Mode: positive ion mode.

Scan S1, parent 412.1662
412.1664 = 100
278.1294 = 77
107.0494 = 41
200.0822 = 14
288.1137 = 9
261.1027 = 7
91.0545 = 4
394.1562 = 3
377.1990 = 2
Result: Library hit: Coelenteramide; C25H21N3O3; [M+H]+; O=C(Cc1ccc(O)cc1)Nc1ncc(-c2ccc(O)cc2)nc1Cc1ccccc1. Belongs to Benzenoids / Benzene and substituted derivatives. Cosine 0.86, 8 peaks. RT = 480 s.
Annotated peaks: 91.0545 C7H7+ benzyl/tropylium | 107.0494 C7H7O+ hydroxybenzyl | 200.0822 C11H10N3O+ | 261.1027 C17H13N2O+ from *c1ncc(-c2ccc(O)cc2)nc1Cc1ccccc1 | 278.1294 C17H16N3O+ from *Nc1ncc(-c2ccc(O)cc2)nc1Cc1ccccc1 | 288.1137 C18H14N3O+ | 394.1562 C25H20N3O2+ (H2O lost) | 412.1664 C25H22N3O3+ (precursor)

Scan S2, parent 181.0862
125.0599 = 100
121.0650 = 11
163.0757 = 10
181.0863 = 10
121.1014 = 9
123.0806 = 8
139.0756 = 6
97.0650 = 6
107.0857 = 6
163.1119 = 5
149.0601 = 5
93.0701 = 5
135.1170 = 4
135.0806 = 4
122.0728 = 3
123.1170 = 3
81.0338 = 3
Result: Composition C10H13O3+; not identified further. RT = 481 s.
Annotated peaks: 93.0701 C7H9+ (C3H4O3 lost) | 97.0650 C6H9O+ (C4H4O2 lost) | 107.0857 C8H11+ (C2H2O3 lost) | 121.0650 C8H9O+ (C2H4O2 lost) | 125.0599 C7H9O2+ (C3H4O lost) | 139.0756 C8H11O2+ (C2H2O lost) | 149.0601 C9H9O2+ (CH4O lost) | 163.0757 C10H11O2+ (H2O lost) | 181.0863 C10H13O3+ (precursor)

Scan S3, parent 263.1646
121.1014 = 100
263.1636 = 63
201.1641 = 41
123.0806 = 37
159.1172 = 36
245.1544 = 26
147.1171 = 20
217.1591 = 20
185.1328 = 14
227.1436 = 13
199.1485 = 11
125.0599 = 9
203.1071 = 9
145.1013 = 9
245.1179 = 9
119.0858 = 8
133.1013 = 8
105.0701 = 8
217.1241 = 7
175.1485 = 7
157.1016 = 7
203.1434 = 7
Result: Composition C16H23O3+; not identified further. RT = 482 s.
Annotated peaks: 105.0701 C8H9+ | 119.0858 C9H11+ | 125.0599 C7H9O2+ | 133.1013 C10H13+ | 145.1013 C11H13+ | 147.1171 C11H15+ | 157.1016 C12H13+ | 159.1172 C12H15+ | 175.1485 C13H19+ (C3H4O3 lost) | 185.1328 C14H17+ (C2H6O3 lost) | 199.1485 C15H19+ (CH2O2 + H2O lost) | 201.1641 C15H21+ (CH2O3 lost) | 203.1071 C13H15O2+ (C3H8O lost) | 203.1434 C14H19O+ (C2H4O2 lost) | 217.1591 C15H21O+ (CH2O2 lost) | 227.1436 C16H19O+ (2 H2O lost) | 245.1544 C16H21O2+ (H2O lost) | 263.1636 C16H23O3+ (precursor)

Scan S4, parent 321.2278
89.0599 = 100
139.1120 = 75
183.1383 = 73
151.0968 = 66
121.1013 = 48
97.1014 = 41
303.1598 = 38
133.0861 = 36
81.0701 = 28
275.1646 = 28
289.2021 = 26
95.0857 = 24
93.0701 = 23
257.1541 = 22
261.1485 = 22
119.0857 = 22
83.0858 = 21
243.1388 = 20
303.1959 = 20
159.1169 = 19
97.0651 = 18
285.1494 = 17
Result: C16H33O6+; most likely C16H32O6 as [M+H]+. No structure assigned. RT = 482 s.
Annotated peaks: 81.0701 C6H9+ | 83.0858 C6H11+ | 89.0599 C4H9O2+ | 93.0701 C7H9+ | 95.0857 C7H11+ | 97.0651 C6H9O+ | 97.1014 C7H13+ | 119.0857 C9H11+ | 133.0861 C6H13O3+ | 139.1120 C9H15O+ | 151.0968 C6H15O4+ | 159.1169 C12H15+ | 289.2021 C15H29O5+ (CH4O lost)

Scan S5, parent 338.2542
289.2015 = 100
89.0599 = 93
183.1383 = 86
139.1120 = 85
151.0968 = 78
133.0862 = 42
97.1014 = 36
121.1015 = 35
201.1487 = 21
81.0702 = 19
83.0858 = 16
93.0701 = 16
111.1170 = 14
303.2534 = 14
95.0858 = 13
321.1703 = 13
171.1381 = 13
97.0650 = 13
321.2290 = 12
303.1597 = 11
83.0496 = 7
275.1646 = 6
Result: C16H36NO6+; most likely C16H32O6 as [M+NH4]+. No structure assigned. Class: Fatty Acyls. RT = 483 s.
Annotated peaks: 81.0702 C6H9+ | 83.0496 C5H7O+ | 83.0858 C6H11+ | 89.0599 C4H9O2+ | 93.0701 C7H9+ | 95.0858 C7H11+ | 97.0650 C6H9O+ | 97.1014 C7H13+ | 111.1170 C8H15+ | 133.0862 C6H13O3+ | 139.1120 C9H15O+ | 151.0968 C6H15O4+ | 171.1381 C10H19O2+ | 183.1383 C11H19O2+ | 289.2015 C15H29O5+ (CH7NO lost)

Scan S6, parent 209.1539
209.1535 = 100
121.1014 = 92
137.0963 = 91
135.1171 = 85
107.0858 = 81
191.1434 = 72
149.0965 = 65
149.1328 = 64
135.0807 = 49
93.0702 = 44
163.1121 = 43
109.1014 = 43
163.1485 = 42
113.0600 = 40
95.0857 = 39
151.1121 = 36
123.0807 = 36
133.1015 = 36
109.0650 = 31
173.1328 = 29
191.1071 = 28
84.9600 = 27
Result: Composition C13H21O2+; not identified further. RT = 484 s.
Annotated peaks: 93.0702 C7H9+ | 95.0857 C7H11+ | 107.0858 C8H11+ | 109.0650 C7H9O+ | 109.1014 C8H13+ | 113.0600 C6H9O2+ (C7H12 lost) | 133.1015 C10H13+ (C3H8O2 lost) | 135.0807 C9H11O+ (C4H10O lost) | 135.1171 C10H15+ (C3H6O2 lost) | 137.0963 C9H13O+ (C4H8O lost) | 149.0965 C10H13O+ (C3H8O lost) | 149.1328 C11H17+ (C2H4O2 lost) | 151.1121 C10H15O+ (C3H6O lost) | 163.1121 C11H15O+ (C2H6O lost) | 163.1485 C12H19+ (CH2O2 lost) | 173.1328 C13H17+ (2 H2O lost) | 191.1434 C13H19O+ (H2O lost) | 209.1535 C13H21O2+ (precursor)

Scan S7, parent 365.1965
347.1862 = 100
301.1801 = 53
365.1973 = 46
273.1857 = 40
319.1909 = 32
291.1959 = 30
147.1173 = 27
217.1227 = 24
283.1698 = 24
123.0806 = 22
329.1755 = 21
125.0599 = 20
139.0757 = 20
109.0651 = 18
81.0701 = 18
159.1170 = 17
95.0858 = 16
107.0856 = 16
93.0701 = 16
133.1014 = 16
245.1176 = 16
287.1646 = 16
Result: Composition C20H29O6+; not identified further. RT = 484 s.
Annotated peaks: 81.0701 C6H9+ | 93.0701 C7H9+ | 95.0858 C7H11+ | 107.0856 C8H11+ | 109.0651 C7H9O+ | 125.0599 C7H9O2+ | 133.1014 C10H13+ | 139.0757 C8H11O2+ | 147.1173 C11H15+ | 159.1170 C12H15+ | 217.1227 C14H17O2+ | 245.1176 C15H17O3+ | 273.1857 C18H25O2+ (C2H4O4 lost) | 283.1698 C19H23O2+ (CH6O4 lost) | 287.1646 C18H23O3+ (C2H6O3 lost) | 291.1959 C18H27O3+ (C2H2O3 lost) | 301.1801 C19H25O3+ (CH2O2 + H2O lost) | 319.1909 C19H27O4+ (CH2O2 lost) | 329.1755 C20H25O4+ (2 H2O lost) | 347.1862 C20H27O5+ (H2O lost) | 365.1973 C20H29O6+ (precursor)

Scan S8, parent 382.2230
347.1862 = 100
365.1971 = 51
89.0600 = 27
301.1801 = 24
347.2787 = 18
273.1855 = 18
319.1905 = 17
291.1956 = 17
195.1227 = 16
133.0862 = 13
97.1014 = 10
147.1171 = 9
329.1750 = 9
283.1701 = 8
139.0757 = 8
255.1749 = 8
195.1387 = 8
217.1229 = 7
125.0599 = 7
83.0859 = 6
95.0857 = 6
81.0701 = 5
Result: C20H32NO6+; most likely C20H28O6 as [M+NH4]+. No structure assigned. RT = 485 s.
Annotated peaks: 81.0701 C6H9+ | 83.0859 C6H11+ | 89.0600 C4H9O2+ | 95.0857 C7H11+ | 97.1014 C7H13+ | 125.0599 C7H9O2+ | 133.0862 C6H13O3+ | 139.0757 C8H11O2+ | 147.1171 C11H15+ | 195.1227 C8H19O5+ | 195.1387 C12H19O2+ | 217.1229 C14H17O2+ | 255.1749 C18H23O+ | 273.1855 C18H25O2+ | 283.1701 C19H23O2+ (CH9NO4 lost) | 291.1956 C18H27O3+ (C2H5NO3 lost) | 301.1801 C19H25O3+ (CH7NO3 lost) | 319.1905 C19H27O4+ (CH5NO2 lost) | 329.1750 C20H25O4+ (2 H2O + NH3 lost) | 347.1862 C20H27O5+ (H2O + NH3 lost) | 365.1971 C20H29O6+ (NH3 lost)

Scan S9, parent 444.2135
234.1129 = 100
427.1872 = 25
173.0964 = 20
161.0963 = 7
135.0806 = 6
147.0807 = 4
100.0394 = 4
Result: Composition C23H30N3O6+; not identified further. Class: Benzene and substituted derivatives. RT = 486 s.
Annotated peaks: 135.0806 C9H11O+ | 161.0963 C11H13O+ | 173.0964 C12H13O+ | 234.1129 C13H16NO3+ | 427.1872 C23H27N2O6+ (NH3 lost)

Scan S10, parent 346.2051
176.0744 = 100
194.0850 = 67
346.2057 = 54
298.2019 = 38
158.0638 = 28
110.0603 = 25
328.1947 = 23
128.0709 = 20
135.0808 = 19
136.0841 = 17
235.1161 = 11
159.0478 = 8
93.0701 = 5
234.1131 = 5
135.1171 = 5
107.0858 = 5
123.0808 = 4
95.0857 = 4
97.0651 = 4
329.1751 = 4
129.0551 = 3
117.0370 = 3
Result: Ion formula probably C17H32NO4S+. RT = 487 s.
Annotated peaks: 93.0701 C7H9+ | 107.0858 C8H11+ | 110.0603 C6H8NO+ | 128.0709 C6H10NO2+ | 135.0808 C9H11O+ | 135.1171 C10H15+ | 158.0638 C7H12NOS+ | 159.0478 C7H11O2S+ | 176.0744 C7H14NO2S+ | 194.0850 C7H16NO3S+ | 235.1161 C14H19OS+ | 298.2019 C16H28NO4+ (CH4S lost) | 328.1947 C17H30NO3S+ (H2O lost) | 346.2057 C17H32NO4S+ (precursor)

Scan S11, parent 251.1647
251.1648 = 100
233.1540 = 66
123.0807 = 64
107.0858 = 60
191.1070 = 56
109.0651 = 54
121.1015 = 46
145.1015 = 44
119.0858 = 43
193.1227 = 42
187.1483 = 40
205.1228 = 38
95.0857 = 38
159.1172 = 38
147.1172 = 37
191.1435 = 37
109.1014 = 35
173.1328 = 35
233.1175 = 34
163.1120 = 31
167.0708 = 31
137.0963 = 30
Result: C15H23O3+; most likely C15H22O3 as [M+H]+. No structure assigned. RT = 487 s.
Annotated peaks: 95.0857 C7H11+ | 107.0858 C8H11+ | 109.0651 C7H9O+ | 109.1014 C8H13+ | 119.0858 C9H11+ | 137.0963 C9H13O+ | 145.1015 C11H13+ | 147.1172 C11H15+ | 159.1172 C12H15+ (C3H8O3 lost) | 163.1120 C11H15O+ (C4H8O2 lost) | 167.0708 C9H11O3+ (C6H12 lost) | 173.1328 C13H17+ (C2H6O3 lost) | 187.1483 C14H19+ (CH2O2 + H2O lost) | 191.1070 C12H15O2+ (C3H8O lost) | 191.1435 C13H19O+ (C2H4O2 lost) | 193.1227 C12H17O2+ (C3H6O lost) | 205.1228 C13H17O2+ (C2H6O lost) | 233.1540 C15H21O2+ (H2O lost) | 251.1648 C15H23O3+ (precursor)

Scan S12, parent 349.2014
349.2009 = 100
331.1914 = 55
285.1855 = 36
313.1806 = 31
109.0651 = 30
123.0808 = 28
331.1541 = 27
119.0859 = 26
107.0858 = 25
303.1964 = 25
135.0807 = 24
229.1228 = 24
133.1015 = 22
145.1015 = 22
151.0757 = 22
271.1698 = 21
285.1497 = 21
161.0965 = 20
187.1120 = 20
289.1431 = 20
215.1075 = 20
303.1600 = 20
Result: C20H29O5+; most likely C20H28O5 as [M+H]+. No structure assigned. RT = 488 s.
Annotated peaks: 107.0858 C8H11+ | 109.0651 C7H9O+ | 119.0859 C9H11+ | 133.1015 C10H13+ | 135.0807 C9H11O+ | 145.1015 C11H13+ | 151.0757 C9H11O2+ | 161.0965 C11H13O+ | 187.1120 C13H15O+ | 215.1075 C14H15O2+ | 229.1228 C15H17O2+ | 271.1698 C18H23O2+ (C2H6O3 lost) | 285.1497 C18H21O3+ (C2H8O2 lost) | 285.1855 C19H25O2+ (CH2O2 + H2O lost) | 289.1431 C17H21O4+ (C3H8O lost) | 303.1600 C18H23O4+ (C2H6O lost) | 303.1964 C19H27O3+ (CH2O2 lost) | 313.1806 C20H25O3+ (2 H2O lost) | 331.1914 C20H27O4+ (H2O lost) | 349.2009 C20H29O5+ (precursor)

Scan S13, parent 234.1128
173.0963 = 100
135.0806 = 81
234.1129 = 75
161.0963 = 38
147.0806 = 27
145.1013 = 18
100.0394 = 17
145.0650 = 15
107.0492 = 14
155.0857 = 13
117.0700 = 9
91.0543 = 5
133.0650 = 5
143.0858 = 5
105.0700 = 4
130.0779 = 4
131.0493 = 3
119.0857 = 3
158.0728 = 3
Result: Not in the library, but it fragments like Metaxalone (Cc1cc(C)cc(OCC2CNC(=O)O2)c1) offset by +12.0000 = +C. So [M+H]+ of C13H15NO3. The link is tentative. Co-elutes with S9, which gives this ion as a fragment: possibly formed in the source. RT = 488 s.
Annotated peaks: 91.0543 C7H7+ | 100.0394 C4H6NO2+ | 105.0700 C8H9+ | 107.0492 C7H7O+ | 117.0700 C9H9+ | 119.0857 C9H11+ | 131.0493 C9H7O+ | 135.0806 C9H11O+ (C4H5NO2 lost) | 143.0858 C11H11+ (C2H5NO3 lost) | 145.0650 C10H9O+ (C3H7NO2 lost) | 145.1013 C11H13+ (C2H3NO3 lost) | 147.0806 C10H11O+ (C3H5NO2 lost) | 155.0857 C12H11+ (CH5NO3 lost) | 161.0963 C11H13O+ (C2H3NO2 lost) | 173.0963 C12H13O+ (CH3NO2 lost) | 234.1129 C13H16NO3+ (precursor)

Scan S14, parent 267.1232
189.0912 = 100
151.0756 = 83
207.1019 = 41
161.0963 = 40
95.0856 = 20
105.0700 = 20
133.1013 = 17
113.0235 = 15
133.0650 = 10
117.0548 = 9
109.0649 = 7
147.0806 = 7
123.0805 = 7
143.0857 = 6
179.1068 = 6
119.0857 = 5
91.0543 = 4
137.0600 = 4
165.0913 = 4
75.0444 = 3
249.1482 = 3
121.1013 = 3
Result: Composition C14H19O5+; not identified further. RT = 488 s.
Annotated peaks: 91.0543 C7H7+ | 95.0856 C7H11+ | 105.0700 C8H9+ | 109.0649 C7H9O+ | 113.0235 C5H5O3+ | 117.0548 C5H9O3+ | 119.0857 C9H11+ | 133.0650 C9H9O+ | 133.1013 C10H13+ | 137.0600 C8H9O2+ | 143.0857 C11H11+ | 147.0806 C10H11O+ | 151.0756 C9H11O2+ | 161.0963 C11H13O+ | 179.1068 C11H15O2+ (C3H4O3 lost) | 189.0912 C12H13O2+ (C2H6O3 lost) | 207.1019 C12H15O3+ (C2H4O2 lost)

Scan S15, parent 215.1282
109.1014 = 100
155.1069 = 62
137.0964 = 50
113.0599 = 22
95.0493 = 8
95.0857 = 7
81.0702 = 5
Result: C11H19O4+; most likely C11H18O4 as [M+H]+. No structure assigned. RT = 490 s.
Annotated peaks: 81.0702 C6H9+ | 95.0493 C6H7O+ | 95.0857 C7H11+ | 109.1014 C8H13+ | 113.0599 C6H9O2+ | 137.0964 C9H13O+ (C2H6O3 lost) | 155.1069 C9H15O2+ (C2H4O2 lost)

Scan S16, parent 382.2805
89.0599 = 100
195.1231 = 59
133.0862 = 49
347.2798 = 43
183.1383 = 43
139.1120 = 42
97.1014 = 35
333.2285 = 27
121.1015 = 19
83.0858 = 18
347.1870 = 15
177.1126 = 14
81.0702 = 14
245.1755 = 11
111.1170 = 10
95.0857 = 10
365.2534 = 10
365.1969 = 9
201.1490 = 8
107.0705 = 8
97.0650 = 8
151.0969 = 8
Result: C18H40NO7+; most likely C18H36O7 as [M+NH4]+. No structure assigned. RT = 490 s.
Annotated peaks: 81.0702 C6H9+ | 83.0858 C6H11+ | 89.0599 C4H9O2+ | 95.0857 C7H11+ | 97.0650 C6H9O+ | 97.1014 C7H13+ | 107.0705 C4H11O3+ | 111.1170 C8H15+ | 133.0862 C6H13O3+ | 139.1120 C9H15O+ | 151.0969 C6H15O4+ | 177.1126 C8H17O4+ | 183.1383 C11H19O2+ | 195.1231 C8H19O5+ | 201.1490 C11H21O3+ | 333.2285 C17H33O6+ (CH7NO lost) | 365.2534 C18H37O7+ (NH3 lost)

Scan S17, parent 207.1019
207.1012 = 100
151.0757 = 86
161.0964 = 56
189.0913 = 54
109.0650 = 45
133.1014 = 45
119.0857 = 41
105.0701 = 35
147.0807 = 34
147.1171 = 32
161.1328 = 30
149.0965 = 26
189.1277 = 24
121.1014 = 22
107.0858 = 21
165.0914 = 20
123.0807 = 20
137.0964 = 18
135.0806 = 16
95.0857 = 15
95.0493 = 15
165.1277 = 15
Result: Composition C12H15O3+; not identified further. May be an in-source fragment of S14. RT = 491 s.
Annotated peaks: 95.0493 C6H7O+ | 95.0857 C7H11+ | 105.0701 C8H9+ | 107.0858 C8H11+ | 109.0650 C7H9O+ (C5H6O2 lost) | 119.0857 C9H11+ (C3H4O3 lost) | 133.1014 C10H13+ (C2H2O3 lost) | 135.0806 C9H11O+ (C3H4O2 lost) | 137.0964 C9H13O+ (C3H2O2 lost) | 147.0807 C10H11O+ (C2H4O2 lost) | 149.0965 C10H13O+ (C2H2O2 lost) | 151.0757 C9H11O2+ (C3H4O lost) | 161.0964 C11H13O+ (CH2O2 lost) | 165.0914 C10H13O2+ (C2H2O lost) | 189.0913 C12H13O2+ (H2O lost) | 207.1012 C12H15O3+ (precursor)

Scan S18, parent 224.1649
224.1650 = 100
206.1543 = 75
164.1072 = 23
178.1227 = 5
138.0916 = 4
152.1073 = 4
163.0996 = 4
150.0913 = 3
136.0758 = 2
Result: C13H22NO2+; most likely C13H21NO2 as [M+H]+. No structure assigned. RT = 492 s.
Annotated peaks: 138.0916 C8H12NO+ (C5H10O lost) | 152.1073 C9H14NO+ (C4H8O lost) | 164.1072 C10H14NO+ (C3H8O lost) | 178.1227 C11H16NO+ (C2H6O lost) | 206.1543 C13H20NO+ (H2O lost) | 224.1650 C13H22NO2+ (precursor)

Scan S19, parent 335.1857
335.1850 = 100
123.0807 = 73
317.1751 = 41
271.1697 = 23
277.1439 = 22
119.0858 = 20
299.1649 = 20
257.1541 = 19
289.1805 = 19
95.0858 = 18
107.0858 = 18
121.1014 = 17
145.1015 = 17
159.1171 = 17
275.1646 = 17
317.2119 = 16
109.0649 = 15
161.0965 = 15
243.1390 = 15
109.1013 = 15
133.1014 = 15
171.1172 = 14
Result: Composition C19H27O5+; not identified further. RT = 492 s.
Annotated peaks: 95.0858 C7H11+ | 107.0858 C8H11+ | 109.0649 C7H9O+ | 109.1013 C8H13+ | 119.0858 C9H11+ | 133.1014 C10H13+ | 145.1015 C11H13+ | 159.1171 C12H15+ | 161.0965 C11H13O+ | 171.1172 C13H15+ | 243.1390 C16H19O2+ (C3H8O3 lost) | 257.1541 C17H21O2+ (C2H6O3 lost) | 271.1697 C18H23O2+ (CH2O2 + H2O lost) | 275.1646 C17H23O3+ (C2H4O2 lost) | 277.1439 C16H21O4+ (C3H6O lost) | 289.1805 C18H25O3+ (CH2O2 lost) | 299.1649 C19H23O3+ (2 H2O lost) | 317.1751 C19H25O4+ (H2O lost) | 335.1850 C19H27O5+ (precursor)

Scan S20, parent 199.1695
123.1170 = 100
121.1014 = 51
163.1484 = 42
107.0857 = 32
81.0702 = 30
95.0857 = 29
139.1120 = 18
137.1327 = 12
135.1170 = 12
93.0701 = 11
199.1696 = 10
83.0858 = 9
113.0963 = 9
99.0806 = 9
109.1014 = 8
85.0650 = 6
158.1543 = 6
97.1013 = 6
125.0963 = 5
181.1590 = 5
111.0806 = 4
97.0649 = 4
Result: C12H23O2+; most likely C12H22O2 as [M+H]+. No structure assigned. RT = 493 s.
Annotated peaks: 81.0702 C6H9+ | 83.0858 C6H11+ | 85.0650 C5H9O+ | 93.0701 C7H9+ | 95.0857 C7H11+ | 97.1013 C7H13+ | 99.0806 C6H11O+ | 107.0857 C8H11+ (C4H12O2 lost) | 109.1014 C8H13+ (C4H10O2 lost) | 111.0806 C7H11O+ (C5H12O lost) | 113.0963 C7H13O+ (C5H10O lost) | 123.1170 C9H15+ (C3H8O2 lost) | 125.0963 C8H13O+ (C4H10O lost) | 135.1170 C10H15+ (C2H8O2 lost) | 137.1327 C10H17+ (C2H6O2 lost) | 139.1120 C9H15O+ (C3H8O lost) | 163.1484 C12H19+ (2 H2O lost) | 181.1590 C12H21O+ (H2O lost) | 199.1696 C12H23O2+ (precursor)

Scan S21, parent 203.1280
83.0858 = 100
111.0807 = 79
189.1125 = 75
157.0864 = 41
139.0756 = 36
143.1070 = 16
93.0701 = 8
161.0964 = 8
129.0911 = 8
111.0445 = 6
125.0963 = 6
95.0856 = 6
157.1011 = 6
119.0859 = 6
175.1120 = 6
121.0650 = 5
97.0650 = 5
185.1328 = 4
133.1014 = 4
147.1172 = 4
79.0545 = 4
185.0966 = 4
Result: C10H19O4+; most likely C10H18O4 as [M+H]+. No structure assigned. Class: Fatty Acyls. RT = 494 s.
Annotated peaks: 83.0858 C6H11+ | 93.0701 C7H9+ | 95.0856 C7H11+ | 97.0650 C6H9O+ | 111.0445 C6H7O2+ (C4H12O2 lost) | 111.0807 C7H11O+ (C3H8O3 lost) | 119.0859 C9H11+ (CH8O4 lost) | 121.0650 C8H9O+ (C2H10O3 lost) | 125.0963 C8H13O+ (C2H6O3 lost) | 129.0911 C7H13O2+ (C3H6O2 lost) | 139.0756 C8H11O2+ (C2H8O2 lost) | 143.1070 C8H15O2+ (C2H4O2 lost) | 157.0864 C8H13O3+ (C2H6O lost) | 189.1125 C9H17O4+ (CH2 lost)
Possible structures for C10H18O4 [M+H]+ (probability): 8-ethoxy-8-oxooctanoic acid, CCOC(=O)CCCCCCC(=O)O, p=0.18 | Dimethyl suberate, COC(=O)CCCCCCC(=O)OC, p=0.13 | Sebacic acid, O=C(O)CCCCCCCCC(=O)O, p=0.09 | COC(=O)CCCCCCCC(=O)O, p=0.08 | something else, p=0.52

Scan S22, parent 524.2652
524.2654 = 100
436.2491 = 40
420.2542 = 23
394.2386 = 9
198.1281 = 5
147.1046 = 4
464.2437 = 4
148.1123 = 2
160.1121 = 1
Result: Ion formula probably C30H38NO7+. RT = 494 s.
Annotated peaks: 148.1123 C10H14N+ | 198.1281 C14H16N+ | 394.2386 C25H32NO3+ | 420.2542 C27H34NO3+ | 436.2491 C27H34NO4+ (C3H4O3 lost) | 464.2437 C28H34NO5+ (C2H4O2 lost) | 524.2654 C30H38NO7+ (precursor)

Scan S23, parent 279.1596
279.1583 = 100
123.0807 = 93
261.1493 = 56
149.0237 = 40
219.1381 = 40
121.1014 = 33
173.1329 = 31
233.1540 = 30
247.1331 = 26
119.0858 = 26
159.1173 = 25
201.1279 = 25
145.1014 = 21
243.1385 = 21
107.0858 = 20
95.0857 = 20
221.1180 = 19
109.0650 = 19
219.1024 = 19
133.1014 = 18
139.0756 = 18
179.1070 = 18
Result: C16H23O4+; most likely C16H22O4 as [M+H]+. No structure assigned. RT = 494 s.
Annotated peaks: 95.0857 C7H11+ | 107.0858 C8H11+ | 109.0650 C7H9O+ | 119.0858 C9H11+ | 133.1014 C10H13+ | 139.0756 C8H11O2+ | 145.1014 C11H13+ | 149.0237 C8H5O3+ | 159.1173 C12H15+ | 173.1329 C13H17+ | 179.1070 C11H15O2+ | 201.1279 C14H17O+ (C2H6O3 lost) | 219.1024 C13H15O3+ (C3H8O lost) | 219.1381 C14H19O2+ (C2H4O2 lost) | 221.1180 C13H17O3+ (C3H6O lost) | 233.1540 C15H21O2+ (CH2O2 lost) | 243.1385 C16H19O2+ (2 H2O lost) | 247.1331 C15H19O3+ (CH4O lost) | 261.1493 C16H21O3+ (H2O lost) | 279.1583 C16H23O4+ (precursor)

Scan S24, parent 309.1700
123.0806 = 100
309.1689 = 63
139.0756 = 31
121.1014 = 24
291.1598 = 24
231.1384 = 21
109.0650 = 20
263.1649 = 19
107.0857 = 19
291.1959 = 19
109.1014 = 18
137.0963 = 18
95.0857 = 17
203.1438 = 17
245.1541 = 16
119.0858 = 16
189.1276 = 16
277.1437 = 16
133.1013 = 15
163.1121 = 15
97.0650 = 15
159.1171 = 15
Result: Composition C17H25O5+; not identified further. RT = 495 s.
Annotated peaks: 95.0857 C7H11+ | 97.0650 C6H9O+ | 107.0857 C8H11+ | 109.0650 C7H9O+ | 109.1014 C8H13+ | 119.0858 C9H11+ | 133.1013 C10H13+ | 137.0963 C9H13O+ | 139.0756 C8H11O2+ | 159.1171 C12H15+ | 163.1121 C11H15O+ | 189.1276 C13H17O+ | 203.1438 C14H19O+ | 231.1384 C15H19O2+ (C2H6O3 lost) | 245.1541 C16H21O2+ (CH2O2 + H2O lost) | 263.1649 C16H23O3+ (CH2O2 lost) | 277.1437 C16H21O4+ (CH4O lost) | 291.1598 C17H23O4+ (H2O lost) | 309.1689 C17H25O5+ (precursor)

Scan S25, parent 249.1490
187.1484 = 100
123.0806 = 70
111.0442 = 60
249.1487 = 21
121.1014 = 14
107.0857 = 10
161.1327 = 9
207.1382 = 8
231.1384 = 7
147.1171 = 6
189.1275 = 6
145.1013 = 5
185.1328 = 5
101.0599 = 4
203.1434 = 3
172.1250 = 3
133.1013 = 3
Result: Composition C15H21O3+; not identified further. RT = 498 s.
Annotated peaks: 107.0857 C8H11+ | 111.0442 C6H7O2+ | 145.1013 C11H13+ | 147.1171 C11H15+ | 161.1327 C12H17+ (C3H4O3 lost) | 185.1328 C14H17+ (CH2O2 + H2O lost) | 187.1484 C14H19+ (CH2O3 lost) | 189.1275 C13H17O+ (C2H4O2 lost) | 207.1382 C13H19O2+ (C2H2O lost) | 231.1384 C15H19O2+ (H2O lost) | 249.1487 C15H21O3+ (precursor)

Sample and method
Source given for the study: environmental samples
Acquired on: Q Exactive
Study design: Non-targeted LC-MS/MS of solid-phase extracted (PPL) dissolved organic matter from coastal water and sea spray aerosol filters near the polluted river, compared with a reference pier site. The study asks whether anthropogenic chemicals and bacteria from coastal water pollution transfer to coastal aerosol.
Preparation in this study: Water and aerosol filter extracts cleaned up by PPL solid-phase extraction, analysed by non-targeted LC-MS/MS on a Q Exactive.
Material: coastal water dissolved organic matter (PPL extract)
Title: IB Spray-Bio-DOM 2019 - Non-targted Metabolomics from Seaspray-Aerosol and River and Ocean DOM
